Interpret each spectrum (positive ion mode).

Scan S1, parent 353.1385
strong (>30%): 167.0699 [C9H11O3+] 191.0700 [C11H11O3+] 199.0751 [C13H11O2+] 233.0959 [C17H13O+] 261.0910 [C18H13O2+ loss of C3H8O3] 278.0936 [C18H14O3+•] 289.0858 [C19H13O3+ loss of C2H8O2] 290.0938 [C19H14O3+•] 293.1172 [C19H17O3+ loss of C2H4O2] 306.0886 [C19H14O4+•] 307.0965 [C19H15O4+ loss of C2H6O] 321.1123
medium (5-30%): 107.0487 [C7H7O+] 260.0830 [C18H12O2+•]
Annotation: Ion formula C21H21O5+; adduct and structure open. It comes off at 563 s.

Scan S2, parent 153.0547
strong (>30%): 125.0594 [C7H9O2+ loss of CO] 153.0544 [C8H9O3+ (precursor)]
medium (5-30%): 81.0331 [C5H5O+ loss of C3H4O2] 82.0409 85.0280 [C4H5O2+ loss of C4H4O] 93.0329 [C6H5O+ loss of C2H4O2] 95.0486 [C6H7O+ loss of C2H2O2] 97.0284 [C5H5O2+ loss of C3H4O] 97.0644 [C6H9O+ loss of C2O2] 110.0358 [C6H6O2+•] 111.0438 [C6H7O2+ loss of C2H2O]
Annotation: Ion formula C8H9O3+; adduct and structure open. It comes off at 563 s.

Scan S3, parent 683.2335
strong (>30%): 181.0496 [C9H9O4+]
medium (5-30%): 137.0595 [C8H9O2+] 161.0596 [C10H9O2+] 175.0753 [C11H11O2+] 187.0754 [C12H11O2+] 251.1073 279.1023 291.1025 311.1289 323.1291
weak (<5%): 247.0754 259.0764 263.1071 325.0926
Annotation: Ion formula C35H39O14+; adduct and structure open. It comes off at 563 s.

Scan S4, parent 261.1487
strong (>30%): 173.0955 [C12H13O+ loss of C4H8O2] 183.1162 [C14H15+ loss of C2H6O3] 186.1032 [C13H14O+•] 201.1269 [C14H17O+ loss of C2H4O2]
medium (5-30%): 143.0851 [C11H11+] 145.1010 [C11H13+] 155.0849 [C12H11+] 159.0801 [C11H11O+] 160.0877 161.0953 [C11H13O+] 168.0930 [C13H12+•] 172.0879 [C12H12O+•] 173.1318 [C13H17+ loss of C3H4O3] 233.1163 [C14H17O3+ loss of C2H4]
Annotation: Ion formula C16H21O3+; adduct and structure open. It comes off at 565 s.

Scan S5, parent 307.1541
strong (>30%): 219.1375 [C14H19O2+ loss of C3H4O3] 247.1325 [C15H19O3+ loss of C2H4O2] 261.1481 [C16H21O3+ loss of CH2O2]
medium (5-30%): 161.0960 [C11H13O+] 191.1427 [C13H19O+] 201.1265 [C14H17O+] 205.0854 [C12H13O3+] 261.1023 292.0726
weak (<5%): 136.8982 157.1020 163.0746 [C10H11O2+] 191.0705 [C11H11O3+] 221.1204
Annotation: Ion C17H23O5+, likely [M+H]+ of C17H22O5; structure open. It comes off at 566 s.

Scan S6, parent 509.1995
strong (>30%): 329.1359 [C17H22NaO5+] 347.1464 [C17H24NaO6+]
medium (5-30%): 261.1080 [C13H18NaO4+] 274.1168 [C14H19NaO4+•] 285.1459 [C16H22NaO3+] 436.1702 509.2001 [C23H34NaO11+ (precursor)]
weak (<5%): 128.1607 203.0526 225.9412 347.1952 365.7370 366.9947
Annotation: Ion C23H34NaO11+, likely [M+Na]+ of C23H34O11; structure open. It comes off at 566 s.

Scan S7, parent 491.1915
strong (>30%): 151.0749 [C9H11O2+] 189.0906 [C12H13O2+] 253.1221 [C17H17O2+]
medium (5-30%): 137.0592 [C8H9O2+] 157.0645 [C11H9O+] 163.0748 [C10H11O2+] 221.0957 [C16H13O+] 249.0908 [C17H13O2+] 251.1064 [C17H15O2+] 253.0873 267.1013 [C17H15O3+] 281.1170 [C18H17O3+] 285.1118 [C17H17O4+] 313.1434 [C19H21O4+]
Annotation: Best ion formula, uncertain: C25H31O10+. It comes off at 567 s.

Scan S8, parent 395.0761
strong (>30%): 351.0862 [C20H15O6+ loss of CO2] 395.0762 [C21H15O8+ (precursor)]
medium (5-30%): 305.0804 [C19H13O4+ loss of C2H2O4] 323.0916 333.0756 [C20H13O5+ loss of CH2O3] 377.0655 [C21H13O7+ loss of H2O]
weak (<5%): 307.0949 326.1744 336.0648
Annotation: Best ion formula, uncertain: C21H15O8+. It comes off at 569 s.

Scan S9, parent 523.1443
strong (>30%): 139.0386 [C7H7O3+] 149.0593 [C9H9O2+]
medium (5-30%): 105.9114 151.0389 [C8H7O3+] 257.0803 [C15H13O4+] 269.0804 [C16H13O4+] 275.0912 [C15H15O5+] 289.0526 334.7431 417.1869 461.1798
weak (<5%): 122.8340 181.0490 [C9H9O4+]
Annotation: Ion C24H27O13+, likely [M+H]+ of C24H26O13; structure open. Class: Flavonoids. It comes off at 575 s.
Possible structures for C24H26O13 [M+H]+ (probability): O=C(O)CC(=O)OCC1OC(Oc2cc(O)c3c(c2)OC(c2ccc(O)cc2)C(O)C3)C(O)C(O)C1O (in silico) (0.13) | O=C(O)CC(=O)OCC1OC(OC2Cc3c(O)cc(O)cc3OC2c2ccc(O)cc2)C(O)C(O)C1O (in silico) (0.04) | none of these (0.83)

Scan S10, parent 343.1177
strong (>30%): 133.0280 [C8H5O2+] 137.0594 [C8H9O2+] 150.0671 [C9H10O2+•] 201.0543 [C12H9O3+] 265.0859 [C17H13O3+ loss of C2H6O3]
medium (5-30%): 145.0645 [C10H9O+] 149.0595 [C9H9O2+] 171.0436 [C11H7O2+] 173.0594 [C11H9O2+] 181.0491 [C9H9O4+] 233.0591 [C16H9O2+] 237.0905 [C16H13O2+] 250.0622 [C16H10O3+•] 292.0730 [C18H12O4+•]
Annotation: Ion C19H19O6+, likely [M+H]+ of C19H18O6; structure open. It comes off at 582 s.
Possible structures for C19H18O6 [M+H]+ (probability): Decarboxylated 8,5'-diferulic acid, COc1cc(C=Cc2cc(C=CC(=O)O)cc(OC)c2O)ccc1O (0.14) | COc1cc(C=Cc2cc(O)c(OC)cc2C=CC(=O)O)ccc1O (0.08) | none of these (0.78)

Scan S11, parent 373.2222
strong (>30%): 109.1007 [C8H13+] 135.1164 [C10H15+] 175.1479 [C13H19+] 193.1584 [C13H21O+] 201.0544 [C12H9O3+]
medium (5-30%): 95.0851 [C7H11+] 107.0851 [C8H11+] 119.0850 [C9H11+] 123.0799 [C8H11O+] 133.1007 [C10H13+] 137.0958 [C9H13O+] 149.1319 [C11H17+] 151.1116 [C10H15O+] 151.1478 [C11H19+]
Annotation: Ion C19H33O7+, likely [M+H]+ of C19H32O7; structure open. Class: Fatty Acyls. It comes off at 584 s.

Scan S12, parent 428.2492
strong (>30%): 85.0280 [C4H5O2+] 87.0436 [C4H7O2+] 97.0279 [C5H5O2+] 115.0385 [C5H7O3+] 133.0491 [C5H9O4+] 145.0491 [C6H9O4+]
medium (5-30%): 109.0281 [C6H5O2+] 127.0386 [C6H7O3+] 150.0760 [C5H12NO4+]
weak (<5%): 81.0329 [C5H5O+] 99.0435 [C5H7O2+] 163.0596 [C6H11O5+] 324.1787 366.3031
Annotation: Ion C18H38NO10+, likely [M+NH4]+ of C18H34O10; structure open. Class: Fatty Acyls. It comes off at 589 s.

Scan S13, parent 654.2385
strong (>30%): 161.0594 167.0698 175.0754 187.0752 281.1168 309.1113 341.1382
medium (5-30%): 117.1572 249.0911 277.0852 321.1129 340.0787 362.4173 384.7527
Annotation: Not annotated. It comes off at 590 s.

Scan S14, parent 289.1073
strong (>30%): 153.0542 [C8H9O3+]
medium (5-30%): 81.0696 [C6H9+] 93.0696 [C7H9+] 121.0644 [C8H9O+] 147.1157 149.0591 [C9H9O2+] 175.1117 [C12H15O+] 193.1209 201.1275 [C14H17O+ loss of C2O4]
weak (<5%): 105.0685 281.0901
Annotation: Ion C16H17O5+, likely [M+H]+ of C16H16O5; structure open. It comes off at 591 s.

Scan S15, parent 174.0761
strong (>30%): 97.0280 [C5H5O2+ loss of C2H7NO2]
medium (5-30%): 84.0440 [C4H6NO+ loss of C3H6O3] 85.0280 [C4H5O2+ loss of C3H7NO2] 96.0440 [C5H6NO+ loss of C2H6O3] 102.0543 [C4H8NO2+ loss of C3H4O2] 114.0545 [C5H8NO2+ loss of C2H4O2] 174.0757 [C7H12NO4+ (precursor)]
weak (<5%): 121.8582
Annotation: Ion formula C7H12NO4+; adduct and structure open. It comes off at 591 s.

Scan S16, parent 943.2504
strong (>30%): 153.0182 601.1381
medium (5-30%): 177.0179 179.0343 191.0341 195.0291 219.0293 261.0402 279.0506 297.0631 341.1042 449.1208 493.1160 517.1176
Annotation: Unknown. It comes off at 602 s.

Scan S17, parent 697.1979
strong (>30%): 153.0181 [C7H5O4+] 171.0285 [C7H7O5+] 303.0862 [C16H15O6+]
medium (5-30%): 85.0282 [C4H5O2+] 127.0387 177.0544 [C10H9O3+] 179.0338 [C9H7O4+] 195.0287 [C9H7O5+] 219.0285 [C11H7O5+] 261.0394 [C13H9O6+] 263.0553 285.0756 [C16H13O5+]
weak (<5%): 111.0437 [C6H7O2+] 151.0752 [C9H11O2+]
Annotation: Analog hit: Hesperidin | COc1ccc(C2CC(=O)c3c(O)cc(OC4OC(COC5OC(C)C(O)C(O)C5O)C(O)C(O)C4O)cc3O2)cc1O | [M+H]+ | delta +86.0004 | +C3H2O3. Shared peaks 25, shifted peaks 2. That gives C31H36O18 ([M+H]+). The formula is firmer than the structure. It comes off at 605 s.

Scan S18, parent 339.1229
strong (>30%): 137.0593 [C8H9O2+] 175.0750 [C11H11O2+] 251.1066 [C17H15O2+ loss of C3H4O3]
medium (5-30%): 187.0750 [C12H11O2+] 199.0752 [C13H11O2+] 219.0802 [C16H11O+] 231.0801 [C17H11O+] 247.0753 [C17H11O2+ loss of C3H8O3] 248.0825 [C17H12O2+•] 263.1061 [C18H15O2+ loss of C2H4O3] 276.0783 277.0858 [C18H13O3+ loss of C2H6O2] 279.1014 [C18H15O3+ loss of C2H4O2] 291.1012 [C19H15O3+ loss of CH4O2]
Annotation: Ion formula C20H19O5+; adduct and structure open. It comes off at 610 s.

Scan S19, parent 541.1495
strong (>30%): 269.0806 [C16H13O4+] 295.0964 [C18H15O4+] 398.1143 [C25H18O5+•]
medium (5-30%): 255.0652 [C15H11O4+] 383.0910 [C24H15O5+] 415.1173 [C25H19O6+] 523.1366 [C31H23O8+ loss of H2O]
weak (<5%): 121.0281 281.0802 405.0964
Annotation: Best formula C31H24O9 as [M+H]+; not identified further. It comes off at 611 s.

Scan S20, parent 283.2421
strong (>30%): 107.0851 [C8H11+] 119.0851 [C9H11+] 133.1008 [C10H13+] 135.1163 [C10H15+] 147.1164 [C11H15+] 159.1165 [C12H15+] 175.1479 [C13H19+] 187.1479 [C14H19+ loss of C7H12] 189.1635 [C14H21+ loss of C7H10] 201.1635 [C15H21+ loss of C6H10] 253.0494 283.2419 [C21H31+ (precursor)]
medium (5-30%): 95.0851 [C7H11+] 173.1322 [C13H17+]
Annotation: Ion formula C21H31+; adduct and structure open. It comes off at 622 s.
Possible structures (probability): C=CC1CCC2C3C(O)CC4CC(O)CCC4(C)C3CCC12C as [M+H-2H2O]+ (0.19) | C=CC1CCC2C3CCC4CC(O)CCC4(C)C3CC(O)C12C as [M+H-2H2O]+ (0.07) | C=CC1CCC2C(=CC=C3CCCCC3=C)CCCC12C as [M+H]+ (0.05) | none of these (0.69)

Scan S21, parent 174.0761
strong (>30%): 84.0440 [C4H6NO+ loss of C3H6O3] 97.0279 [C5H5O2+ loss of C2H7NO2]
medium (5-30%): 85.0280 [C4H5O2+ loss of C3H7NO2] 96.0440 [C5H6NO+ loss of C2H6O3] 102.0546 [C4H8NO2+ loss of C3H4O2] 114.0545 [C5H8NO2+ loss of C2H4O2] 174.0758 [C7H12NO4+ (precursor)]
weak (<5%): 86.0596 115.0385
Annotation: Ion formula C7H12NO4+; adduct and structure open. Class: Organooxygen compounds. It comes off at 624 s.

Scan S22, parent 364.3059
strong (>30%): 328.2846 [C19H38NO3+ loss of 2 H2O] 346.2951 [C19H40NO4+ loss of H2O]
medium (5-30%): 86.0596 [C4H8NO+] 95.0848 [C7H11+] 104.0700 [C4H10NO2+] 292.2633 [C19H34NO+ loss of H8O4] 310.2737 [C19H36NO2+ loss of 3 H2O] 364.3059 [C19H42NO5+ (precursor)]
weak (<5%): 116.0705 [C5H10NO2+] 121.1016
Annotation: Ion C19H42NO5+, likely [M+H]+ of C19H41NO5; structure open. It comes off at 624 s.
Possible structures for C19H41NO5 [M+H]+ (probability): 1-amino-11,15-dimethylheptadeca-2,4,5,13,14-pentol, CCC(C)C(O)C(O)CC(C)CCCCCC(O)C(O)CC(O)CN (0.13) | none of these (0.87)

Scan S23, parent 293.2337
strong (>30%): 166.1335 [C9H16N3+] 293.2335 [C16H29N4O+ (precursor)]
medium (5-30%): 93.0695 [C7H9+] 107.0851 [C8H11+] 121.1009 [C9H13+] 151.1117 [C10H15O+] 152.1179 [C8H14N3+] 153.1257 169.1329 [C9H17N2O+] 180.1493 [C10H18N3+] 206.1905 [C14H24N+ loss of C2H5N3O] 231.1869 251.2122 276.2064 [C16H26N3O+ loss of NH3]
Annotation: Best ion formula, uncertain: C16H29N4O+. It comes off at 625 s.

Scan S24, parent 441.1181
strong (>30%): 153.0179 [C7H5O4+] 155.0337 [C7H7O4+] 171.0284 [C7H7O5+] 179.0335 [C9H7O4+]
medium (5-30%): 139.0386 [C7H7O3+] 149.0590 [C9H9O2+] 161.0602 177.0546 [C10H9O3+] 257.0803 [C15H13O4+] 287.0910 [C16H15O5+] 289.1068 [C16H17O5+]
weak (<5%): 111.0437 [C6H7O2+] 139.0489
Annotation: Ion formula C23H21O9+; adduct and structure open. It comes off at 628 s.

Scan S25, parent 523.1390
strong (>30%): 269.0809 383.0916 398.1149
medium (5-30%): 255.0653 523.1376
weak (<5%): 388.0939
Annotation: Unknown. It comes off at 630 s.

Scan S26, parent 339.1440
strong (>30%): 81.0695 [C6H9+] 109.0643 [C7H9O+] 121.0643 [C8H9O+] 135.0437 135.0801 [C9H11O+] 143.0851 [C11H11+] 157.1009 [C12H13+] 171.1165 [C13H15+] 175.1114 [C12H15O+] 177.0546 189.1271 [C13H17O+] 199.1114 [C14H15O+] 217.1219 [C14H17O2+]
medium (5-30%): 107.0486 [C7H7O+]
Annotation: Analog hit: 7,8-Dihydroxy calonectrin | CC(=O)OCC12C(C=C(C)C(O)C1O)OC1C(OC(C)=O)CC2(C)C12CO2 | [M+H-H2O]+ | delta -26.0157 | -C2H2. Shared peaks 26, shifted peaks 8. That gives C17H23O7+. The formula is firmer than the structure. It comes off at 632 s.

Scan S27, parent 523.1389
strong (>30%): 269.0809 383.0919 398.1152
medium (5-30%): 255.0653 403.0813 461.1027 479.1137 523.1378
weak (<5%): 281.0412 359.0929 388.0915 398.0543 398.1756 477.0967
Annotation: Unknown. It comes off at 634 s.

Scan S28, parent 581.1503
strong (>30%): 167.0335 [C8H7O4+] 315.0862 [C17H15O6+]
medium (5-30%): 127.0385 [C6H7O3+] 193.0499 [C10H9O4+] 276.2249
weak (<5%): 82.8682 210.0791
Annotation: Ion formula C26H29O15+; adduct and structure open. It comes off at 649 s.

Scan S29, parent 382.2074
strong (>30%): 85.0280 [C4H5O2+] 87.0072 [C3H3O3+] 105.0178 [C3H5O4+] 109.0280 [C6H5O2+] 127.0385 [C6H7O3+] 159.0284 [C6H7O5+]
medium (5-30%): 81.0331 [C5H5O+] 97.0280 [C5H5O2+] 99.0436 [C5H7O2+] 129.0177 [C5H5O4+] 145.0492 [C6H9O4+] 147.0285 [C5H7O5+] 231.0506
weak (<5%): 189.0395
Annotation: Ion C16H32NO9+, likely [M+NH4]+ of C16H28O9; structure open. Class: Fatty Acyls. It comes off at 651 s.

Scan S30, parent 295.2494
strong (>30%): 295.2492 [C16H31N4O+ (precursor)]
medium (5-30%): 169.1334 [C9H17N2O+] 208.2058 [C14H26N+ loss of C2H5N3O] 233.2012 [C15H25N2+ loss of CH6N2O] 253.2273 [C15H29N2O+ loss of CH2N2] 278.2227 [C16H28N3O+ loss of NH3]
weak (<5%): 95.0853 [C7H11+] 109.1008 [C8H13+] 123.1165 [C9H15+] 204.1746 [C14H22N+ loss of C2H9N3O] 221.2015 [C14H25N2+ loss of C2H6N2O] 224.2008 [C14H26NO+ loss of C2H5N3] 249.1961 [C15H25N2O+ loss of CH6N2] 250.2275 [C15H28N3+ loss of CH3NO]
Annotation: Level 4: C16H30N4O | [M+H]+. It comes off at 651 s.

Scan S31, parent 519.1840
strong (>30%): 271.0423 [C9H12NaO8+] 271.1302 [C15H20NaO3+]
medium (5-30%): 92.9111 227.0524 [C8H12NaO6+] 227.1893 274.9953 410.3943 475.1913 [C23H32NaO9+ loss of CO2]
Annotation: Ion C24H32NaO11+, likely [M+Na]+ of C24H32O11; structure open. It comes off at 663 s.

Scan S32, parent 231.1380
strong (>30%): 91.0538 [C7H7+] 115.0538 [C9H7+] 117.0694 [C9H9+] 129.0693 [C10H9+] 133.0643 [C9H9O+ loss of C6H10O] 143.0850 [C11H11+ loss of C4H8O2]
medium (5-30%): 94.9128 105.0332 [C7H5O+] 105.0696 [C8H9+] 128.0616 [C10H8+•] 131.0856 [C10H11+] 143.0491 [C10H7O+ loss of C5H12O] 169.1008 [C13H13+ loss of C2H6O2] 185.1330
Annotation: Ion formula C15H19O2+; adduct and structure open. It comes off at 664 s.

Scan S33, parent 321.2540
strong (>30%): 123.1164 [C9H15+] 248.1644 [C15H22NO2+ loss of C4H11N]
medium (5-30%): 121.8669 131.9548 182.1171 [C10H16NO2+] 190.9944 204.8377 220.1689 [C14H22NO+] 233.8647 321.2544 [C19H33N2O2+ (precursor)]
Annotation: Ion C19H33N2O2+, likely [M+H]+ of C19H32N2O2; structure open. It comes off at 667 s.

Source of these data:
Source: Sorghum bicolor
Mass spectrometer: Orbitrap Fusion
Study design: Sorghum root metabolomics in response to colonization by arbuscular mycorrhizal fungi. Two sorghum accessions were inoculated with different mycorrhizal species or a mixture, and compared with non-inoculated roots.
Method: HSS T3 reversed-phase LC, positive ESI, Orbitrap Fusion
Material: root
Strain: accession PI56
Title: Sorghum Root Metabolomics
